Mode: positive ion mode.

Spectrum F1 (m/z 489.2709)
245.138:54[C12H21O5+] 227.127:100[C12H19O4+] 191.109:18 189.112:29[C9H17O4+] 163.114:25 125.096:50 121.101:20 107.085:22[C8H11+] 97.101:21[C7H13+] 93.070:18[C7H9+]
Assignment: The ion is C24H41O10+. Estimated probability 0.98. Observed at 4.0 min.

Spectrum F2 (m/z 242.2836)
242.284:100[C16H36N+ precursor] 125.096:3 109.101:2 107.085:3 95.086:3 85.101:18[C6H13+] 81.070:2 71.086:30[C5H11+] 59.049:13 57.070:38[C4H9+]
Assignment: The ion is C16H36N+. Estimated probability 1.00. Observed at 5.1 min.

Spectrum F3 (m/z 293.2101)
293.210:100[C18H29O3+ precursor] 277.220:10 151.112:28[C10H15O+] 107.085:11[C8H11+] 99.080:10[C6H11O+] 95.085:13[C7H11+] 95.049:15[C6H7O+] 93.070:10[C7H9+] 81.070:14[C6H9+] 71.086:12[C5H11+]
Assignment: The ion is C18H29O3+. Estimated probability 1.00. Observed at 5.1 min.

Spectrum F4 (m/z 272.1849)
256.162:11 255.158:58[C14H23O4+ (loss of NH3)] 196.141:17 195.138:100[C12H19O2+ (loss of C2H7NO2)] 167.143:4[C11H19O+] 151.148:5[C11H19+] 149.132:4[C11H17+] 139.075:6[C8H11O2+] 109.101:9[C8H13+] 57.070:5[C4H9+]
Assignment: Ion C14H26NO4+, likely [M+NH4]+ of C14H22O4; structure open. Estimated probability 0.98. Observed at 4.1 min.
Structure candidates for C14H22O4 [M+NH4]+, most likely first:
0.17 CCC1(C(C)C)OC(=O)C(=C(C)OC(C)=O)C1C
0.06 CC(C)(C)CC(C)(C)C1=CC(=O)OC1CC(=O)O
0.05 CCC1(CC)OC(=O)C(=C(C)OC(C)=O)C1(C)C
0.72 something else

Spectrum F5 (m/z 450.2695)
415.232:28[C21H35O8+ (loss of H2O + NH3)] 397.222:11[C21H33O7+ (loss of 2 H2O + NH3)] 246.141:15 245.138:100[C12H21O5+] 228.131:12 227.127:79[C12H19O4+] 189.112:61[C9H17O4+] 171.101:15[C9H15O3+] 125.096:55 97.101:32[C7H13+]
Assignment: Ion formula probably C21H40NO9+. Observed at 3.8 min.

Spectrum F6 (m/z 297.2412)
279.231:64[C18H31O2+ (loss of H2O)] 183.138:48[C11H19O2+] 169.122:96[C10H17O2+] 123.117:40[C9H15+] 109.101:74[C8H13+] 95.085:100[C7H11+] 81.070:98[C6H9+] 69.070:32[C5H9+] 67.054:59[C5H7+] 57.070:41[C4H9+]
Assignment: The ion is C18H33O3+. Estimated probability 1.00. Observed at 5.3 min.

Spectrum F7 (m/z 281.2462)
219.174:53[C15H23O+ (loss of C3H10O)] 133.065:42 109.101:47[C8H13+] 107.085:40[C8H11+] 97.101:77[C7H13+] 95.085:83[C7H11+] 83.086:75[C6H11+] 81.070:70[C6H9+] 69.070:100[C5H9+] 57.070:52[C4H9+]
Assignment: The ion is C18H33O2+. Class: Fatty Acyls. Estimated probability 1.00. Observed at 5.0 min.

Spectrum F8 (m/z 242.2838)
242.284:100[C16H36N+ precursor] 130.159:10[C8H20N+] 125.096:2 99.080:3 99.044:2 95.085:4 81.070:3 71.086:23[C5H11+] 59.050:6 57.070:16[C4H9+]
Assignment: The ion is C16H36N+. Estimated probability 1.00. Observed at 4.4 min.

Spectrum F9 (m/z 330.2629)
277.215:67[C18H29O2+ (loss of 2 H2O + NH3)] 173.117:84[C9H17O3+] 139.112:49[C9H15O+] 121.101:44 109.101:86[C8H13+] 95.085:63[C7H11+] 93.070:65[C7H9+] 81.070:100[C6H9+] 69.070:45[C5H9+] 67.055:79[C5H7+]
Assignment: Ion C18H36NO4+, likely [M+NH4]+ of C18H32O4; structure open. Estimated probability 0.99. Observed at 4.8 min.

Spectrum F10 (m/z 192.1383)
192.138:91[C12H18NO+ precursor] 161.060:28 135.117:11[C10H15+ (loss of C2H3NO)] 133.101:10[C10H13+ (loss of C2H5NO)] 133.065:21[C9H9O+ (loss of C3H9N)] 120.052:10 119.049:100[C8H7O+ (loss of C4H11N)] 107.960:15 105.070:14[C8H9+ (loss of C4H9NO)] 100.075:7[C5H10NO+ (loss of C7H8)]
Assignment: The ion is C12H18NO+. Estimated probability 1.00. Observed at 3.8 min.

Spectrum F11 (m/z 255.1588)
255.158:10[C14H23O4+ precursor] 196.141:16 195.138:100[C12H19O2+ (loss of C2H4O2)] 167.143:8[C11H19O+ (loss of C3H4O3)] 151.148:11[C11H19+] 149.132:11[C11H17+] 139.075:11[C8H11O2+] 137.096:6[C9H13O+] 109.101:17[C8H13+] 57.070:8[C4H9+]
Assignment: The ion is C14H23O4+. Estimated probability 0.99. Observed at 4.1 min.

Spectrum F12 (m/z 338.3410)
338.341:100[C22H44NO+ precursor] 321.314:33[C22H41O+ (loss of NH3)] 109.101:33[C8H13+] 97.101:56[C7H13+] 95.085:43[C7H11+] 83.086:68[C6H11+] 81.070:42[C6H9+] 71.086:38[C5H11+] 69.070:54[C5H9+] 57.070:41[C4H9+]
Assignment: The ion is C22H44NO+. Estimated probability 1.00. Observed at 5.7 min.

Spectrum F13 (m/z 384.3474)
339.345:29 338.341:100[C22H44NO+ (loss of CH2O2)] 321.314:27[C22H41O+ (loss of CH5NO2)] 303.303:19[C22H39+ (loss of CH7NO3)] 97.101:29[C7H13+] 95.085:20[C7H11+] 83.086:31[C6H11+] 81.070:20[C6H9+] 69.070:24[C5H9+] 57.070:19[C4H9+]
Assignment: Ion C23H46NO3+, likely [M+H]+ of C23H45NO3; structure open. Estimated probability 0.95. Observed at 5.7 min.
Structure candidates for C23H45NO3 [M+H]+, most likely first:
0.14 23-amino-23-oxotricosanoic acid, NC(=O)CCCCCCCCCCCCCCCCCCCCCC(=O)O
0.86 something else

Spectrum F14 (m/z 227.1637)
209.153:72[C13H21O2+ (loss of H2O)] 181.951:67 163.940:99 151.112:57[C10H15O+ (loss of C3H8O2)] 133.101:38[C10H13+ (loss of C3H10O3)] 128.951:38 123.080:77 109.101:100[C8H13+] 99.044:75[C5H7O2+] 71.049:55[C4H7O+]
Assignment: Ion C13H23O3+, likely [M+H]+ of C13H22O3; structure open. Estimated probability 0.94. Observed at 3.8 min.

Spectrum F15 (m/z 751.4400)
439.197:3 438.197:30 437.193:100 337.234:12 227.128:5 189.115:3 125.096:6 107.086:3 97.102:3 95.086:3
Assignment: Unknown. Observed at 4.8 min.

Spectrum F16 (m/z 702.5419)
227.127:16[C12H19O4+] 177.112:17[C8H17O4+] 133.086:60[C6H13O3+] 125.096:14 97.101:12[C7H13+] 89.060:100[C4H9O2+] 87.044:10[C4H7O2+] 85.101:27[C6H13+] 71.086:43[C5H11+] 57.070:41[C4H9+]
Assignment: Ion C35H76NO12+, likely [M+NH4]+ of C35H72O12; structure open. Class: Organooxygen compounds. Estimated probability 0.93. Observed at 5.4 min.
Structure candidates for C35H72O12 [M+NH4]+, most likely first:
0.30 CCCCCCCCCCCCCOCCOCCOCCOCCOCCOCCOCCOCCOCCOCCOCCO
0.08 CC(C)CCCCCCCCCCOCCOCCOCCOCCOCCOCCOCCOCCOCCOCCOCCO
0.62 something else

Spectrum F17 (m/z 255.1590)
228.131:14 227.128:100[C12H19O4+ (loss of C2H4)] 181.122:12[C11H17O2+ (loss of C3H6O2)] 163.112:55[C11H15O+ (loss of C3H8O3)] 145.101:18[C11H13+] 135.117:40[C10H15+] 121.101:11 107.085:11[C8H11+] 95.085:20[C7H11+] 93.070:13[C7H9+]
Assignment: Ion C14H23O4+, likely [M+H]+ of C14H22O4; structure open. Estimated probability 0.99. Observed at 4.5 min.

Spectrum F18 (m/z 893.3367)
247.060:4[C13H11O5+] 203.107:6[C13H15O2+] 201.055:10[C12H9O3+] 178.058:11 177.055:100[C10H9O3+] 175.075:5[C11H11O2+] 163.075:4[C10H11O2+] 151.075:6[C9H11O2+] 145.028:37[C9H5O2+] 137.060:27[C8H9O2+]
Assignment: The ion is C50H53O15+. Estimated probability 0.94. Observed at 4.6 min.

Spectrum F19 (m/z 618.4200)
291.231:23[C19H31O2+] 247.205:14[C17H27O+] 165.091:13[C10H13O2+] 133.086:26[C6H13O3+] 121.065:19[C8H9O+] 89.060:36[C4H9O2+] 85.101:19[C6H13+] 73.029:100[C3H5O2+] 71.086:33[C5H11+] 57.070:13[C4H9+]
Assignment: Ion formula probably C32H60NO10+. Estimated probability 0.63. Observed at 5.5 min.
Structure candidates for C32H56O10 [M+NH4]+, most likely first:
0.10 CCCCCCCCCc1ccc(OCCOCCOCCOCCOCCOCCOCCOCCOC=O)cc1 (in silico)
0.04 CCCCCCCCCc1ccc(OCCOCCOCCOCCOCCOCCOCCOCCC(=O)O)cc1
0.86 something else

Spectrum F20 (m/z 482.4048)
466.382:6 465.379:16[C25H53O7+ (loss of NH3)] 283.174:21[C12H27O7+] 177.112:19 134.089:5 133.086:61 89.060:100 85.101:32[C6H13+] 71.086:45[C5H11+] 57.070:41[C4H9+]
Assignment: Ion C25H56NO7+, likely [M+NH4]+ of C25H52O7; structure open. Estimated probability 1.00. Observed at 5.4 min.
Structure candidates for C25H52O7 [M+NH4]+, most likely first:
0.30 CCCCCCCCCCCCCOCCOCCOCCOCCOCCOCCO
0.11 CC(C)CCCCCCCCCCOCCOCCOCCOCCOCCOCCO
0.59 something else

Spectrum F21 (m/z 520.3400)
520.341:15[C26H51NO7P+ precursor] 184.073:100[C5H15NO4P+] 125.096:10 109.101:9[C8H13+] 107.085:9[C8H11+] 104.107:76[C5H14NO+] 95.085:8[C7H11+] 93.070:6[C7H9+] 86.096:15[C5H12N+] 59.049:6[C3H7O+]
Assignment: Lipid: LPC 18:2 (C26H50NO7P, [M+H]+). Observed at 5.0 min.

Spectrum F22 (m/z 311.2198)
293.210:100[C18H29O3+ (loss of H2O)] 275.204:66 211.169:64[C13H23O2+] 193.159:72[C13H21O+] 125.096:75 123.080:71 109.101:71[C8H13+] 107.085:93[C8H11+] 99.080:68[C6H11O+] 95.085:65[C7H11+]
Assignment: The ion is C18H31O4+. Estimated probability 1.00. Observed at 4.1 min.

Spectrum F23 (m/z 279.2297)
149.025:40 147.117:31[C11H15+] 109.101:44[C8H13+] 109.065:58[C7H9O+] 99.080:35[C6H11O+] 99.044:32[C5H7O2+] 95.085:93[C7H11+] 93.071:33[C7H9+] 81.070:100[C6H9+] 67.054:52[C5H7+]
Assignment: Ion formula probably C18H31O2+. Estimated probability 0.89. Observed at 4.7 min.

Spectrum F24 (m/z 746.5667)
227.127:9[C12H19O4+] 177.112:17[C8H17O4+] 133.086:57[C6H13O3+] 117.091:10[C6H13O2+] 97.101:9[C7H13+] 89.060:100[C4H9O2+] 87.044:13[C4H7O2+] 85.101:27[C6H13+] 71.086:41[C5H11+] 57.070:37[C4H9+]
Assignment: Ion C37H80NO13+, likely [M+NH4]+ of C37H76O13; structure open. Class: Organooxygen compounds. Estimated probability 0.96. Observed at 5.4 min.
Structure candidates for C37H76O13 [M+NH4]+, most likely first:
0.30 CCCCCCCCCCCCCOCCOCCOCCOCCOCCOCCOCCOCCOCCOCCOCCOCCO
0.06 CC(C)CCCCCCCCCCOCCOCCOCCOCCOCCOCCOCCOCCOCCOCCOCCOCCO
0.64 something else

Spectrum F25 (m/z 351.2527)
277.215:69[C18H29O2+ (loss of C3H6O2)] 179.143:100[C12H19O+] 151.112:58[C10H15O+] 107.085:63[C8H11+] 99.080:62[C6H11O+] 95.085:62[C7H11+] 93.070:84[C7H9+] 81.070:88[C6H9+] 71.086:74[C5H11+] 67.054:57[C5H7+]
Assignment: The ion is C21H35O4+. Estimated probability 1.00. Observed at 5.0 min.

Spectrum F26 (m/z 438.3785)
422.355:9 421.352:29[C23H49O6+ (loss of NH3)] 239.148:37[C10H23O6+] 177.112:14 151.096:6[C6H15O4+] 133.086:68 89.060:100 85.101:36[C6H13+] 71.086:51[C5H11+] 57.070:47[C4H9+]
Assignment: Ion C23H52NO6+, likely [M+NH4]+ of C23H48O6; structure open. Class: Organooxygen compounds. Estimated probability 0.98. Observed at 5.4 min.
Structure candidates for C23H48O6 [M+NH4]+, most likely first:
0.30 2-[2-[2-[2-(2-tridecoxyethoxy)ethoxy]ethoxy]ethoxy]ethanol, CCCCCCCCCCCCCOCCOCCOCCOCCOCCO
0.70 something else

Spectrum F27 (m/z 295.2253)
279.235:33 277.220:25 133.065:100[C9H9O+] 109.101:34[C8H13+] 107.086:30[C8H11+] 99.080:28[C6H11O+] 95.085:45[C7H11+] 93.070:25[C7H9+] 81.070:42[C6H9+] 67.055:26[C5H7+]
Assignment: The ion is C18H31O3+. Estimated probability 1.00. Observed at 4.8 min.

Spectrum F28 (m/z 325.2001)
325.204:62[C18H29O5+ precursor] 165.091:41[C10H13O2+] 125.096:55 123.080:52 107.085:48[C8H11+] 99.044:100[C5H7O2+] 95.085:36[C7H11+] 93.070:41[C7H9+] 81.070:35[C6H9+] 71.049:40[C4H7O+]
Assignment: Ion C18H29O5+, likely [M+H]+ of C18H28O5; structure open. Estimated probability 0.86. Observed at 3.8 min.
Structure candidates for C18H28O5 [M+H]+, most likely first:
0.09 Hymeglusin, CC(=CC(=O)O)C=C(C)CC(C)CCCCC1OC(=O)C1CO
0.05 CC12CC3OCCCC3OC1CC1OC3CCCOC3CC1O2
0.86 something else

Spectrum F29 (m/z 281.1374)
136.084:14 135.080:100 129.055:9[C6H9O3+] 119.086:11[C9H11+] 111.044:11[C6H7O2+] 107.085:51[C8H11+] 85.028:13[C4H5O2+] 83.049:11[C5H7O+] 69.034:42[C4H5O+] 57.034:10[C3H5O+]
Assignment: The ion is C15H21O5+. Estimated probability 1.00. Observed at 4.8 min.
Structure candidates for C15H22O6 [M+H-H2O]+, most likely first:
0.27 Cc1ccc(C2OC(CO)C(O)C(C(O)CO)O2)cc1C
0.09 Cc1ccc(C2OCC(O)C(C(O)C(O)CO)O2)cc1C
0.07 Cc1ccc(C2OCC(O)C(C(O)C(O)CO)O2)c(C)c1
0.57 something else

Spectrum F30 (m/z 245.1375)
245.138:61[C12H21O5+ precursor] 189.112:82[C9H17O4+ (loss of C3H4O)] 171.101:14[C9H15O3+ (loss of C3H6O2)] 125.096:100 107.085:22[C8H11+] 97.101:79[C7H13+] 83.086:21[C6H11+] 67.054:13[C5H7+] 57.034:14[C3H5O+] 55.055:18[C4H7+]
Assignment: The ion is C12H21O5+. Estimated probability 1.00. Observed at 3.9 min.

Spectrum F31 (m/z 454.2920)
314.276:26 313.273:100[C19H37O3+] 282.278:10[C18H36NO+] 155.010:9[C3H8O5P+] 109.101:9[C8H13+] 95.085:13[C7H11+] 81.070:9[C6H9+] 71.086:12[C5H11+] 62.060:27[C2H8NO+] 57.070:12[C4H9+]
Assignment: Fragments are those of a lysophosphatidylethanolamine. Mass fits LPE 16:0, C21H44NO7P, as [M+H]+. The spectrum gives chain length, not branching or attachment site. Observed at 5.1 min.

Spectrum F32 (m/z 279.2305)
279.231:21[C18H31O2+ precursor] 137.133:16[C10H17+] 123.117:22[C9H15+] 121.101:12 109.101:39[C8H13+] 107.085:11[C8H11+] 95.085:99[C7H11+] 93.070:12[C7H9+] 81.070:100[C6H9+] 67.054:70[C5H7+]
Assignment: The ion is C18H31O2+. Class: Fatty Acyls. Estimated probability 1.00. Observed at 5.1 min.

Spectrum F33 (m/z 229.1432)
229.143:40[C12H21O4+ precursor] 211.133:24[C12H19O3+ (loss of H2O)] 193.122:24[C12H17O2+ (loss of 2 H2O)] 173.117:28[C9H17O3+ (loss of C3H4O)] 119.085:14[C9H11+] 109.101:100[C8H13+] 83.086:17[C6H11+] 81.034:15[C5H5O+] 67.054:60[C5H7+] 57.034:14[C3H5O+]
Assignment: The ion is C12H21O4+. Estimated probability 1.00. Observed at 4.0 min.

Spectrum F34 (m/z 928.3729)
355.117:3 203.110:3 201.055:6[C12H9O3+] 178.058:10 177.055:100[C10H9O3+] 163.075:3 151.075:4 146.032:3 145.028:29[C9H5O2+] 137.060:15[C8H9O2+]
Assignment: Ion C50H58NO16+, likely [M+NH4]+ of C50H54O16; structure open. Estimated probability 0.97. Observed at 4.6 min.

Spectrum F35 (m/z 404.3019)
351.253:23[C21H35O4+ (loss of 2 H2O + NH3)] 269.174:26 229.143:100[C12H21O4+] 173.118:30[C9H17O3+] 119.086:22[C9H11+] 109.101:57[C8H13+] 95.085:30[C7H11+] 93.070:28[C7H9+] 81.071:30[C6H9+] 67.055:35[C5H7+]
Assignment: Ion C21H42NO6+, likely [M+NH4]+ of C21H38O6; structure open. Estimated probability 0.97. Observed at 4.5 min.

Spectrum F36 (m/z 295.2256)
277.220:84 211.076:78 125.096:88 109.101:72[C8H13+] 109.065:60[C7H9O+] 107.085:80[C8H11+] 95.085:100[C7H11+] 93.070:82[C7H9+] 81.070:84[C6H9+] 67.054:71[C5H7+]
Assignment: Ion formula probably C18H31O3+. Estimated probability 0.80. Observed at 4.2 min.

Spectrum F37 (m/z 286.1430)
286.143:69[C17H20NO3+ precursor] 202.058:14 201.055:100[C12H9O3+ from *C(=O)C=CC=Cc1ccc2c(c1)OCO2] 173.060:4[C11H9O2+ from *C=CC=Cc1ccc2c(c1)OCO2] 171.044:4[C11H7O2+] 143.049:4[C10H7O+] 135.044:17[C8H7O2+] 112.076:6[C6H10NO+ from *C(=O)N1CCCCC1] 86.096:6[C5H12N+ from *N1CCCCC1] 69.070:4[C5H9+]
Assignment: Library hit: Piperine; C17H19NO3; [M+H]+; O=C(C=CC=Cc1ccc2c(c1)OCO2)N1CCCCC1. Observed at 4.6 min.

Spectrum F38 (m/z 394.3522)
378.330:12 377.326:43[C21H45O5+ (loss of NH3)] 195.123:67[C8H19O5+] 177.112:11 133.086:51 107.070:9[C4H11O3+] 89.060:100 85.101:40[C6H13+] 71.086:61[C5H11+] 57.070:57[C4H9+]
Assignment: Ion C21H48NO5+, likely [M+NH4]+ of C21H44O5; structure open. Estimated probability 0.99. Observed at 5.4 min.
Structure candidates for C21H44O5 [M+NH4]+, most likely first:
0.30 2-[2-[2-(2-tridecoxyethoxy)ethoxy]ethoxy]ethanol, CCCCCCCCCCCCCOCCOCCOCCOCCO
0.05 2-[2-[2-[2-(11-methyldodecoxy)ethoxy]ethoxy]ethoxy]ethanol, CC(C)CCCCCCCCCCOCCOCCOCCOCCO
0.65 something else

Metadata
Organism: Homo sapiens
Mass spectrometer: Q Exactive
Preparation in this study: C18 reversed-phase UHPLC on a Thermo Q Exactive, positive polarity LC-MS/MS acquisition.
Material: feces
Method: C18 RP-UHPLC, positive mode, Q Exactive
Data set: ONR HumanStudy
Tags: Sleep
